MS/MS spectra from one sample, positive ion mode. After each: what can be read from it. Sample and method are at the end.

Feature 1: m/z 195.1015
58.0656	35
84.9598	4
93.0701	4	C7H9+ (loss of C4H6O3)
107.0492	10	C7H7O+ (loss of C4H8O2)
107.0857	4	C8H11+ (loss of C3H4O3)
111.0446	3
113.9638	4
135.0441	100	C8H7O2+ (loss of C3H8O)
135.0798	3
136.0477	20
138.0663	48
149.0962	4	C10H13O+ (loss of CH2O2)
172.9528	3
177.0906	3
Interpretation: Ion C11H15O3+, likely [M+H]+ of C11H14O3; structure open. RT = 0.8 min

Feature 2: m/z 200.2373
57.0703	15	C4H9+ (loss of C9H21N)
74.0967	22	C4H12N+ (loss of C9H18)
75.0681	4
145.1022	4
176.9815	5
200.2371	100	C13H30N+ precursor
Interpretation: The ion is C13H30N+. Likely class: Organonitrogen compounds. RT = 5.3 min

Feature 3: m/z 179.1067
56.9652	21
91.0545	16	C7H7+ (loss of C4H8O2)
105.0702	18	C8H9+ (loss of C3H6O2)
116.0020	18
119.0492	58	C8H7O+ (loss of C3H8O)
123.1161	15	C9H15+ (loss of C2O2)
133.1011	51	C10H13+ (loss of CH2O2)
134.0125	19
137.0960	17	C9H13O+ (loss of C2H2O)
151.0757	16	C9H11O2+ (loss of C2H4)
155.9749	53
161.0962	18	C11H13O+ (loss of H2O)
174.9851	45
179.1055	100	C11H15O2+ precursor
Interpretation: The ion is C11H15O2+. RT = 4.2 min

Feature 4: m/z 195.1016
58.0656	27
84.9599	4
107.0487	6	C7H7O+ (loss of C4H8O2)
107.0857	3
113.9636	3
121.1011	3
135.0442	100	C8H7O2+ (loss of C3H8O)
136.0479	18
138.0664	35
149.0964	9	C10H13O+ (loss of CH2O2)
174.8427	2
177.0907	4
Interpretation: Ion C11H15O3+, likely [M+H]+ of C11H14O3; structure open. RT = 1.4 min

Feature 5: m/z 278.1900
80.9480	28
84.0810	6	C5H10N+ (loss of C15H14)
91.0544	27	C7H7+ (loss of C13H17N)
105.0699	37	C8H9+ (loss of C12H15N)
117.0698	21	C9H9+ (loss of C11H15N)
129.0693	7	C10H9+ (loss of C10H15N)
148.9365	6
191.0858	7	C15H11+ (loss of C5H13N)
204.0449	12
233.1329	28	C18H17+ (loss of C2H7N)
278.1907	100	C20H24N+ precursor
Interpretation: The ion is C20H24N+. Likely class: Dibenzocycloheptenes. RT = 4.4 min

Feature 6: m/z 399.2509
55.0548	34	C4H7+
57.0704	98	C4H9+
59.0496	9	C3H7O+
82.0227	6
83.0857	44	C6H11+
98.9844	11	H4O4P+
99.1188	5
101.0962	64	C6H13O+
105.1051	6
143.0106	13	C2H8O5P+
199.0727	100	C6H16O5P+
226.8024	5
299.1616	39	C12H28O6P+ (loss of C6H12O)
347.1837	6
Interpretation: The ion is C18H40O7P+. Likely class: Organic phosphoric acids and derivatives. RT = 6.5 min

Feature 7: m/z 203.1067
84.9597	8
127.8647	8
131.0860	10	C10H11+ (loss of C3H4O2)
133.1022	9	C10H13+ (loss of C3H2O2)
142.0774	9	C11H10+•
147.0805	7	C10H11O+ (loss of C3H4O)
157.1015	17	C12H13+ (loss of CH2O2)
161.0599	10	C10H9O2+ (loss of C3H6)
161.0968	10	C11H13O+ (loss of C2H2O)
175.0753	15	C11H11O2+ (loss of C2H4)
175.1121	18	C12H15O+ (loss of CO)
185.0954	10	C13H13O+ (loss of H2O)
192.9099	8
203.1061	100	C13H15O2+ precursor
Interpretation: The ion is C13H15O2+. RT = 1.8 min

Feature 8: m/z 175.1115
69.0338	4	C4H5O+ (loss of C8H10)
88.0216	6
91.0544	17	C7H7+ (loss of C5H8O)
92.9003	25
103.0544	5	C8H7+ (loss of C4H8O)
105.0701	9	C8H9+ (loss of C4H6O)
107.0856	100	C8H11+ (loss of C4H4O)
119.0857	20	C9H11+ (loss of C3H4O)
130.0320	5
133.9269	20
135.0807	73	C9H11O+ (loss of C3H4)
147.0803	9	C10H11O+ (loss of C2H4)
151.9379	55
175.1120	32	C12H15O+ precursor
Interpretation: The ion is C12H15O+. RT = 5.5 min

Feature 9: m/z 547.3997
57.0703	21	C4H9+
71.0858	42	C5H11+
113.1325	5	C8H17+
193.0130	100	C9H5O5+
199.9060	4
305.1383	89	C17H21O5+
394.1857	3
403.3476	4
407.4848	4
Interpretation: The ion is C33H55O6+. Likely class: Benzene and substituted derivatives. RT = 10.1 min

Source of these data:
Mass spectrometer: Q Exactive
Run type: blank
Title: SEED - Saliva Dataset
MassIVE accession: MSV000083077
